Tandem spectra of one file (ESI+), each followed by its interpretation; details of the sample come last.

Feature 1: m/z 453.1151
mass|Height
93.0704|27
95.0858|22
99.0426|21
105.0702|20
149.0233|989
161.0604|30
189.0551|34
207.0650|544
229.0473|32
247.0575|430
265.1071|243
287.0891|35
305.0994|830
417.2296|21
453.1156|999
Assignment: C22H22NaO9+; most likely C22H22O9 as [M+Na]+. No structure assigned. (p = 0.99). Retention 7.8 min.
Peak assignments: m/z 149.0233 C8H5O3+; m/z 207.0650 C11H11O4+; m/z 247.0575 C11H12NaO5+; m/z 265.1071 C14H17O5+; m/z 305.0994 C14H18NaO6+; m/z 453.1156 precursor

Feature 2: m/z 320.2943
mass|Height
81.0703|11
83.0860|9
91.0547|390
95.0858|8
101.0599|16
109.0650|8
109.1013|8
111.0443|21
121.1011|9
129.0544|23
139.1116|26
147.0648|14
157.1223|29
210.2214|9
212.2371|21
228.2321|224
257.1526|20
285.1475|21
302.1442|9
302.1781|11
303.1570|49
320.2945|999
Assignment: The ion is C21H38NO+. Likely class: Benzene and substituted derivatives. (p = 1.00). Retention 7.8 min.
Peak assignments: m/z 91.0547 C7H7+; m/z 139.1116 C9H15O+; m/z 212.2371 C14H30N+; m/z 228.2321 C14H30NO+ (loss of C7H8); m/z 320.2945 precursor
Chance of each structure for C21H38NO [M]+: benzyl-(2-hydroxydodecyl)-dimethylazanium, CCCCCCCCCCC(O)C[N+](C)(C)Cc1ccccc1: 18%; benzyl-(12-hydroxydodecyl)-dimethylazanium, C[N+](C)(CCCCCCCCCCCCO)Cc1ccccc1: 12%; benzyl-(11-hydroxydodecyl)-dimethylazanium, CC(O)CCCCCCCCCC[N+](C)(C)Cc1ccccc1: 5%; other: 65%

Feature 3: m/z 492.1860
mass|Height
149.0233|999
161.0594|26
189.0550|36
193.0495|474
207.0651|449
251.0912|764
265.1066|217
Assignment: C24H30NO10+; most likely C24H26O10 as [M+NH4]+. No structure assigned. (p = 0.98). Retention 7.9 min.
Peak assignments: m/z 149.0233 C8H5O3+; m/z 193.0495 C10H9O4+; m/z 207.0651 C11H11O4+; m/z 251.0912 C13H15O5+; m/z 265.1066 C14H17O5+

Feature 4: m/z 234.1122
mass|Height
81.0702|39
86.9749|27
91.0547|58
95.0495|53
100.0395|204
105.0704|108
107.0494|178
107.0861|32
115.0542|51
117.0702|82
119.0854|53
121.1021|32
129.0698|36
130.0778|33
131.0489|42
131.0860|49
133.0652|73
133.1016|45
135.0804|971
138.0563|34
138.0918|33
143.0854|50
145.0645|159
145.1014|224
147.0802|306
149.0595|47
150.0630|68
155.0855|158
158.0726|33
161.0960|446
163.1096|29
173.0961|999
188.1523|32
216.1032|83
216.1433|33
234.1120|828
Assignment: The ion is C13H16NO3+. Likely class: Phenol ethers. (p = 1.00). Retention 8.0 min.
Peak assignments: m/z 91.0547 C7H7+; m/z 95.0495 C6H7O+; m/z 100.0395 C4H6NO2+; m/z 105.0704 C8H9+; m/z 107.0494 C7H7O+; m/z 115.0542 C9H7+; m/z 117.0702 C9H9+; m/z 119.0854 C9H11+; m/z 131.0489 C9H7O+; m/z 131.0860 C10H11+; m/z 133.0652 C9H9O+; m/z 133.1016 C10H13+; m/z 135.0804 C9H11O+ (loss of C4H5NO2); m/z 143.0854 C11H11+ (loss of C2H5NO3); m/z 145.0645 C10H9O+ (loss of C3H7NO2); m/z 145.1014 C11H13+ (loss of C2H3NO3); m/z 147.0802 C10H11O+ (loss of C3H5NO2); m/z 149.0595 C9H9O2+ (loss of C4H7NO); m/z 155.0855 C12H11+ (loss of CH5NO3); m/z 161.0960 C11H13O+ (loss of C2H3NO2); m/z 173.0961 C12H13O+ (loss of CH3NO2); m/z 216.1032 C13H14NO2+ (loss of H2O); m/z 234.1120 precursor

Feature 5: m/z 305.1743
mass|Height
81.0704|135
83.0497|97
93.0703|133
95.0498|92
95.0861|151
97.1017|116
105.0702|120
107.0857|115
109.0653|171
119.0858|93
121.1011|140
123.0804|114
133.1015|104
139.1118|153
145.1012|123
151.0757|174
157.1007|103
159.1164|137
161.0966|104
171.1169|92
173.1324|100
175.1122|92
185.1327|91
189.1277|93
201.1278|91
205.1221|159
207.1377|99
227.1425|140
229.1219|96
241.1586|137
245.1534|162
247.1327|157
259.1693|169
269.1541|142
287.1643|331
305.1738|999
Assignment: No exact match. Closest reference: Dihydroartemisinin, CC1CCC2C(C)C(O)OC3OC4(C)CCC1C32OO4 ([M+H-2H2O]+ 249.1485), shifted by +56.0262 (+C3H4O). 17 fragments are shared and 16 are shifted. That gives C18H25O4+. The link is tentative. Retention 8.0 min.
Peak assignments: m/z 81.0704 C6H9+; m/z 83.0497 C5H7O+; m/z 93.0703 C7H9+; m/z 95.0498 C6H7O+; m/z 95.0861 C7H11+; m/z 105.0702 C8H9+; m/z 107.0857 C8H11+; m/z 109.0653 C7H9O+; m/z 119.0858 C9H11+; m/z 121.1011 C9H13+; m/z 123.0804 C8H11O+; m/z 133.1015 C10H13+; m/z 145.1012 C11H13+; m/z 151.0757 C9H11O2+; m/z 157.1007 C12H13+; m/z 161.0966 C11H13O+; m/z 171.1169 C13H15+; m/z 175.1122 C12H15O+; m/z 185.1327 C14H17+; m/z 189.1277 C13H17O+; m/z 201.1278 C14H17O+; m/z 205.1221 C13H17O2+; m/z 227.1425 C16H19O+ (loss of C2H6O3); m/z 229.1219 C15H17O2+ (loss of C3H8O2); m/z 241.1586 C17H21O+ (loss of CH2O2 + H2O); m/z 245.1534 C16H21O2+ (loss of C2H4O2); m/z 247.1327 C15H19O3+ (loss of C3H6O); m/z 259.1693 C17H23O2+ (loss of CH2O2); m/z 269.1541 C18H21O2+ (loss of 2 H2O); m/z 287.1643 C18H23O3+ (loss of H2O); m/z 305.1738 precursor

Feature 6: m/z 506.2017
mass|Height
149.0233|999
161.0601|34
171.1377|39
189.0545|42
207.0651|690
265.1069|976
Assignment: C25H32NO10+; most likely C25H28O10 as [M+NH4]+. No structure assigned. Likely class: Carboxylic acids and derivatives. (p = 0.96). Retention 8.2 min.
Peak assignments: m/z 149.0233 C8H5O3+; m/z 189.0545 C11H9O3+; m/z 207.0651 C11H11O4+; m/z 265.1069 C14H17O5+
Chance of each structure for C25H28O10 [M+NH4]+: CC(O)COC(=O)c1ccc(C(=O)OCC(C)OC(=O)c2ccc(C(=O)OCC(C)O)cc2)cc1: 6%; CC(O)COC(=O)c1ccccc1C(=O)OCC(C)OC(=O)c1ccccc1C(=O)OCC(C)O (in silico): 4%; other: 90%

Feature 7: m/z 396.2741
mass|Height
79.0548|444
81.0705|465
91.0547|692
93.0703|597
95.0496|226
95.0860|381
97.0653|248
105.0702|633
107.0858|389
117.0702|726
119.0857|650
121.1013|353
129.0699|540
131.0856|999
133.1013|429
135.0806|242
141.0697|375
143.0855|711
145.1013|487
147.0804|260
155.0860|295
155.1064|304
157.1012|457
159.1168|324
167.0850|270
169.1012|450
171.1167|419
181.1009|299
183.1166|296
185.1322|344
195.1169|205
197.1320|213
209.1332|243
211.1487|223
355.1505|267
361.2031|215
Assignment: The ion is C22H38NO5+. (p = 1.00). Retention 8.3 min.
Peak assignments: m/z 79.0548 C6H7+; m/z 81.0705 C6H9+; m/z 91.0547 C7H7+; m/z 93.0703 C7H9+; m/z 95.0496 C6H7O+; m/z 95.0860 C7H11+; m/z 97.0653 C6H9O+; m/z 105.0702 C8H9+; m/z 107.0858 C8H11+; m/z 117.0702 C9H9+; m/z 119.0857 C9H11+; m/z 121.1013 C9H13+; m/z 129.0699 C10H9+; m/z 131.0856 C10H11+; m/z 133.1013 C10H13+; m/z 135.0806 C9H11O+; m/z 141.0697 C11H9+; m/z 143.0855 C11H11+; m/z 145.1013 C11H13+; m/z 147.0804 C10H11O+; m/z 155.0860 C12H11+; m/z 155.1064 C9H15O2+; m/z 157.1012 C12H13+; m/z 159.1168 C12H15+; m/z 167.0850 C13H11+; m/z 169.1012 C13H13+; m/z 171.1167 C13H15+; m/z 181.1009 C14H13+; m/z 183.1166 C14H15+; m/z 185.1322 C14H17+; m/z 195.1169 C15H15+; m/z 197.1320 C15H17+; m/z 209.1332 C16H17+; m/z 211.1487 C16H19+

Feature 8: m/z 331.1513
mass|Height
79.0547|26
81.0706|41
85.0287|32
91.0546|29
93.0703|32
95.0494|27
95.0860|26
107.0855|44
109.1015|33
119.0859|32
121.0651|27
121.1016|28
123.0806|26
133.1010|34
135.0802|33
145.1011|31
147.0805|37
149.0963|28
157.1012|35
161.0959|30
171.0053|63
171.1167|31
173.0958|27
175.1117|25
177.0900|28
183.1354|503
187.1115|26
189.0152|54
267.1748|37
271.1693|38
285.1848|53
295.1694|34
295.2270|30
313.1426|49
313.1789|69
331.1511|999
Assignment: C17H24NaO5+; most likely C17H24O5 as [M+Na]+. No structure assigned. Likely class: Benzene and substituted derivatives. (p = 0.96). Retention 8.4 min.
Peak assignments: m/z 79.0547 C6H7+; m/z 81.0706 C6H9+; m/z 85.0287 C4H5O2+; m/z 91.0546 C7H7+; m/z 93.0703 C7H9+; m/z 95.0494 C6H7O+; m/z 95.0860 C7H11+; m/z 107.0855 C8H11+; m/z 109.1015 C8H13+; m/z 119.0859 C9H11+; m/z 121.0651 C8H9O+; m/z 121.1016 C9H13+; m/z 123.0806 C8H11O+; m/z 133.1010 C10H13+; m/z 135.0802 C9H11O+; m/z 145.1011 C11H13+; m/z 147.0805 C10H11O+; m/z 149.0963 C10H13O+; m/z 157.1012 C12H13+; m/z 161.0959 C11H13O+; m/z 171.1167 C13H15+; m/z 173.0958 C12H13O+; m/z 175.1117 C12H15O+; m/z 183.1354 C9H20NaO2+; m/z 187.1115 C13H15O+; m/z 189.0152 C8H6NaO4+; m/z 313.1426 C17H22NaO4+ (loss of H2O); m/z 331.1511 precursor

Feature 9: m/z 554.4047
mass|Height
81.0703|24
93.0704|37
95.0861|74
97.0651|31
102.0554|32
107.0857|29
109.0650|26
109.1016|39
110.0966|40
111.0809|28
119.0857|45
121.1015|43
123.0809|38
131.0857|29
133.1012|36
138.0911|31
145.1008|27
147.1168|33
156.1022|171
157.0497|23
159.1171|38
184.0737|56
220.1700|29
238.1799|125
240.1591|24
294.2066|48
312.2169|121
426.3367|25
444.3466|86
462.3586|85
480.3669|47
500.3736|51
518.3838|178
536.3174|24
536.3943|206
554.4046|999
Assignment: C31H56NO7+; most likely C31H55NO7 as [M+H]+. No structure assigned. (p = 0.87). Retention 8.4 min.
Peak assignments: m/z 81.0703 C6H9+; m/z 93.0704 C7H9+; m/z 95.0861 C7H11+; m/z 97.0651 C6H9O+; m/z 102.0554 C4H8NO2+; m/z 107.0857 C8H11+; m/z 109.0650 C7H9O+; m/z 109.1016 C8H13+; m/z 110.0966 C7H12N+; m/z 111.0809 C7H11O+; m/z 119.0857 C9H11+; m/z 121.1015 C9H13+; m/z 123.0809 C8H11O+; m/z 131.0857 C10H11+; m/z 133.1012 C10H13+; m/z 138.0911 C8H12NO+; m/z 145.1008 C11H13+; m/z 147.1168 C11H15+; m/z 156.1022 C8H14NO2+; m/z 157.0497 C7H9O4+; m/z 159.1171 C12H15+; m/z 184.0737 C9H12O4+•; m/z 220.1700 C14H22NO+; m/z 238.1799 C14H24NO2+; m/z 240.1591 C13H22NO3+; m/z 294.2066 C17H28NO3+; m/z 312.2169 C17H30NO4+; m/z 426.3367 C28H44NO2+; m/z 444.3466 C28H46NO3+; m/z 462.3586 C28H48NO4+ (loss of C3H8O3); m/z 500.3736 C31H50NO4+ (loss of 3 H2O); m/z 518.3838 C31H52NO5+ (loss of 2 H2O); m/z 536.3943 C31H54NO6+ (loss of H2O); m/z 554.4046 precursor

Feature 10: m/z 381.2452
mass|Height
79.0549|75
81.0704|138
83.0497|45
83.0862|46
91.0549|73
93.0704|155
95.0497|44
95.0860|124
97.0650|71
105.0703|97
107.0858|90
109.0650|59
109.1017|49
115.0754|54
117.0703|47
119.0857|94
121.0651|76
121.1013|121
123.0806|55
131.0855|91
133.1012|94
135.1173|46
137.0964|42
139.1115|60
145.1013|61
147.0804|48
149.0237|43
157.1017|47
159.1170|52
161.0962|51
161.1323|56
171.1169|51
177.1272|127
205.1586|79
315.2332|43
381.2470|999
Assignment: Formula only (level 4): ion C22H37O3S+; adduct uncertain. Retention 8.4 min.
Peak assignments: m/z 79.0549 C6H7+; m/z 81.0704 C6H9+; m/z 83.0497 C5H7O+; m/z 83.0862 C6H11+; m/z 91.0549 C7H7+; m/z 93.0704 C7H9+; m/z 95.0497 C6H7O+; m/z 95.0860 C7H11+; m/z 97.0650 C6H9O+; m/z 105.0703 C8H9+; m/z 107.0858 C8H11+; m/z 109.0650 C7H9O+; m/z 109.1017 C8H13+; m/z 115.0754 C6H11O2+; m/z 117.0703 C9H9+; m/z 119.0857 C9H11+; m/z 121.0651 C8H9O+; m/z 121.1013 C9H13+; m/z 123.0806 C8H11O+; m/z 131.0855 C10H11+; m/z 133.1012 C10H13+; m/z 135.1173 C10H15+; m/z 137.0964 C9H13O+; m/z 139.1115 C9H15O+; m/z 145.1013 C11H13+; m/z 147.0804 C10H11O+; m/z 149.0237 C8H5O3+; m/z 157.1017 C12H13+; m/z 159.1170 C12H15+; m/z 161.0962 C11H13O+; m/z 161.1323 C12H17+; m/z 171.1169 C13H15+; m/z 177.1272 C12H17O+; m/z 205.1586 C14H21O+; m/z 315.2332 C21H31O2+ (loss of CH6OS); m/z 381.2470 precursor

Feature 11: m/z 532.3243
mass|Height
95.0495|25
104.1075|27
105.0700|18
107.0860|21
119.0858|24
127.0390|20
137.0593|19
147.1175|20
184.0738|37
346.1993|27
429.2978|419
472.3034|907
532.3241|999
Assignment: C28H47NNaO7+; most likely C28H47NO7 as [M+Na]+. No structure assigned. (p = 0.95). Retention 8.6 min.
Peak assignments: m/z 184.0738 C10H11NNaO+; m/z 429.2978 C25H42NaO4+; m/z 472.3034 C26H43NNaO5+ (loss of C2H4O2); m/z 532.3241 precursor

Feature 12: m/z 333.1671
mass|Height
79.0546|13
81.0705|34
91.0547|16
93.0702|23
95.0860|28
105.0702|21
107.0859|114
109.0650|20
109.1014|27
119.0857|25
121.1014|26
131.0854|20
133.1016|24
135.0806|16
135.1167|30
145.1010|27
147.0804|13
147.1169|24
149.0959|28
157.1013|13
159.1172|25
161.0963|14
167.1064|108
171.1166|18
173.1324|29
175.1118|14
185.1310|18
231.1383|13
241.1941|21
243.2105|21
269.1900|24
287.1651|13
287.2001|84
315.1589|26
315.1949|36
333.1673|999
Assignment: C17H26NaO5+; most likely C17H26O5 as [M+Na]+. No structure assigned. (p = 0.93). Retention 8.7 min.
Peak assignments: m/z 79.0546 C6H7+; m/z 81.0705 C6H9+; m/z 91.0547 C7H7+; m/z 93.0702 C7H9+; m/z 95.0860 C7H11+; m/z 105.0702 C8H9+; m/z 107.0859 C8H11+; m/z 109.0650 C7H9O+; m/z 109.1014 C8H13+; m/z 119.0857 C9H11+; m/z 121.1014 C9H13+; m/z 131.0854 C10H11+; m/z 133.1016 C10H13+; m/z 135.0806 C9H11O+; m/z 135.1167 C10H15+; m/z 145.1010 C11H13+; m/z 147.0804 C10H11O+; m/z 147.1169 C11H15+; m/z 149.0959 C10H13O+; m/z 157.1013 C12H13+; m/z 159.1172 C12H15+; m/z 161.0963 C11H13O+; m/z 167.1064 C10H15O2+; m/z 171.1166 C13H15+; m/z 173.1324 C13H17+; m/z 175.1118 C12H15O+; m/z 231.1383 C15H19O2+; m/z 333.1673 precursor

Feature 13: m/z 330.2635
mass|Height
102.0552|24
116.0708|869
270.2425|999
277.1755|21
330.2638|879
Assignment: The ion is C18H36NO4+. Likely class: Carboxylic acids and derivatives. (p = 1.00). Retention 9.0 min.
Peak assignments: m/z 116.0708 C5H10NO2+; m/z 270.2425 C16H32NO2+ (loss of C2H4O2); m/z 330.2638 precursor
Chance of each structure for C18H35NO4 [M+H]+: 3-[2-carboxyethyl(dodecyl)amino]propanoic acid, CCCCCCCCCCCCN(CCC(=O)O)CCC(=O)O: 7%; CCCCCCCCCCCCNC(C(=O)O)C(C)OC(C)=O: 5%; other: 88%

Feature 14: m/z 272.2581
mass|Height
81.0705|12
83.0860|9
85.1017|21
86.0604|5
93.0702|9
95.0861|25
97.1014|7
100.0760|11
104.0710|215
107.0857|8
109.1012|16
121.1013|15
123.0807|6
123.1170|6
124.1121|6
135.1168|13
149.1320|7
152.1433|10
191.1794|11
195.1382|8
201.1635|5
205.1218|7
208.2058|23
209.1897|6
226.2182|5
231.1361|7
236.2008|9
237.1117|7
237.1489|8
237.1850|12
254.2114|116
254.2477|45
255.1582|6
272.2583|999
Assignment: The ion is C16H34NO2+. (p = 0.98). Retention 9.0 min.
Peak assignments: m/z 81.0705 C6H9+; m/z 83.0860 C6H11+; m/z 85.1017 C6H13+; m/z 93.0702 C7H9+; m/z 95.0861 C7H11+; m/z 100.0760 C5H10NO+; m/z 104.0710 C4H10NO2+; m/z 109.1012 C8H13+; m/z 121.1013 C9H13+; m/z 135.1168 C10H15+; m/z 191.1794 C14H23+ (loss of C2H11NO2); m/z 208.2058 C14H26N+ (loss of C2H8O2); m/z 254.2477 C16H32NO+ (loss of H2O); m/z 272.2583 precursor

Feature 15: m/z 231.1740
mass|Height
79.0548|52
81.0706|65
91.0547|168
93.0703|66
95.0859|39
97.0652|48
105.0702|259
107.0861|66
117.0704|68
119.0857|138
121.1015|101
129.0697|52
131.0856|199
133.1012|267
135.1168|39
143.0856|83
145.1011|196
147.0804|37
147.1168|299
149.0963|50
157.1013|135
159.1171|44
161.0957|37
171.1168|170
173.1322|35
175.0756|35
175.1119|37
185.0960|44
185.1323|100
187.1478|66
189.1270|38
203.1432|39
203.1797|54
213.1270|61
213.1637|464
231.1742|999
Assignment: The ion is C16H23O+. (p = 1.00). Retention 9.1 min.
Peak assignments: m/z 79.0548 C6H7+; m/z 81.0706 C6H9+; m/z 91.0547 C7H7+; m/z 93.0703 C7H9+; m/z 95.0859 C7H11+; m/z 97.0652 C6H9O+; m/z 105.0702 C8H9+; m/z 107.0861 C8H11+; m/z 117.0704 C9H9+; m/z 119.0857 C9H11+; m/z 121.1015 C9H13+; m/z 129.0697 C10H9+; m/z 131.0856 C10H11+; m/z 133.1012 C10H13+ (loss of C6H10O); m/z 135.1168 C10H15+ (loss of C6H8O); m/z 143.0856 C11H11+ (loss of C5H12O); m/z 145.1011 C11H13+ (loss of C5H10O); m/z 147.0804 C10H11O+ (loss of C6H12); m/z 147.1168 C11H15+ (loss of C5H8O); m/z 149.0963 C10H13O+ (loss of C6H10); m/z 157.1013 C12H13+ (loss of C4H10O); m/z 159.1171 C12H15+ (loss of C4H8O); m/z 161.0957 C11H13O+ (loss of C5H10); m/z 171.1168 C13H15+ (loss of C3H8O); m/z 173.1322 C13H17+ (loss of C3H6O); m/z 175.1119 C12H15O+ (loss of C4H8); m/z 185.1323 C14H17+ (loss of C2H6O); m/z 187.1478 C14H19+ (loss of C2H4O); m/z 189.1270 C13H17O+ (loss of C3H6); m/z 203.1432 C14H19O+ (loss of C2H4); m/z 203.1797 C15H23+ (loss of CO); m/z 213.1637 C16H21+ (loss of H2O); m/z 231.1742 precursor

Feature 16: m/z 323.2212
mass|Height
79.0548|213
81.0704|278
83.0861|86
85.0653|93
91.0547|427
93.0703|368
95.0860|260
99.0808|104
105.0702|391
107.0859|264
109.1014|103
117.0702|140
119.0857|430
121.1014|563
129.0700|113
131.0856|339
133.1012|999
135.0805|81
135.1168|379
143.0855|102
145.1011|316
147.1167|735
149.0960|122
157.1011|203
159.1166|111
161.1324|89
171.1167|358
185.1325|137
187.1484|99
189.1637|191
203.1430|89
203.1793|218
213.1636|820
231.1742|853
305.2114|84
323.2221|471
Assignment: Level 3: related to the [M+H]+ ion of Dihydrotestosterone, CC12CCC3C(CCC4CC(=O)CCC43C)C1CCC2O, with +O2 (+31.9898 Da). (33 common, 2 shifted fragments) Formula C19H30O4, [M+H]+. The scaffold is a hypothesis. Retention 9.2 min.
Peak assignments: m/z 79.0548 C6H7+; m/z 81.0704 C6H9+; m/z 83.0861 C6H11+; m/z 85.0653 C5H9O+; m/z 91.0547 C7H7+; m/z 93.0703 C7H9+; m/z 95.0860 C7H11+; m/z 99.0808 C6H11O+; m/z 105.0702 C8H9+; m/z 107.0859 C8H11+; m/z 109.1014 C8H13+; m/z 117.0702 C9H9+; m/z 119.0857 C9H11+; m/z 121.1014 C9H13+; m/z 129.0700 C10H9+; m/z 131.0856 C10H11+; m/z 133.1012 C10H13+; m/z 135.1168 C10H15+; m/z 143.0855 C11H11+; m/z 145.1011 C11H13+; m/z 147.1167 C11H15+; m/z 157.1011 C12H13+; m/z 159.1166 C12H15+; m/z 161.1324 C12H17+; m/z 171.1167 C13H15+; m/z 187.1484 C14H19+; m/z 189.1637 C14H21+; m/z 203.1793 C15H23+; m/z 213.1636 C16H21+; m/z 305.2114 C19H29O3+ (loss of H2O); m/z 323.2221 precursor

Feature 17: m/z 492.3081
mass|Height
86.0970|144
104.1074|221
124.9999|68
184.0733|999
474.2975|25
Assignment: Level 3: LPC 16:2 | C24H46NO7P | [M+H]+. Retention 9.5 min.
Peak assignments: m/z 86.0970 C5H12N+; m/z 104.1074 C5H14NO+; m/z 124.9999 C2H6O4P+; m/z 184.0733 C5H15NO4P+

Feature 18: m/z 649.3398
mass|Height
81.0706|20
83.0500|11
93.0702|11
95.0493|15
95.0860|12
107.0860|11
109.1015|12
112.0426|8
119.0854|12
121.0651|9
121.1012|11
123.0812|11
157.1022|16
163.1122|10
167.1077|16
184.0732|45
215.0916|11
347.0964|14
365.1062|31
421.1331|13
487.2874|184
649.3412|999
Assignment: C29H54NaO14+; most likely C29H54O14 as [M+Na]+. No structure assigned. Likely class: Glycerolipids. (p = 0.97). Retention 9.5 min.
Peak assignments: m/z 81.0706 C6H9+; m/z 83.0500 C5H7O+; m/z 93.0702 C7H9+; m/z 95.0493 C6H7O+; m/z 95.0860 C7H11+; m/z 107.0860 C8H11+; m/z 109.1015 C8H13+; m/z 119.0854 C9H11+; m/z 121.0651 C8H9O+; m/z 121.1012 C9H13+; m/z 123.0812 C8H11O+; m/z 157.1022 C12H13+; m/z 163.1122 C11H15O+; m/z 167.1077 C10H15O2+; m/z 184.0732 C9H12O4+•; m/z 215.0916 C10H15O5+; m/z 347.0964 C12H20NaO10+; m/z 365.1062 C12H22NaO11+; m/z 421.1331 C15H26NaO12+; m/z 487.2874 C23H44NaO9+; m/z 649.3412 precursor

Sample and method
Source given for the study: environmental samples
Instrument: Q Exactive
Preparation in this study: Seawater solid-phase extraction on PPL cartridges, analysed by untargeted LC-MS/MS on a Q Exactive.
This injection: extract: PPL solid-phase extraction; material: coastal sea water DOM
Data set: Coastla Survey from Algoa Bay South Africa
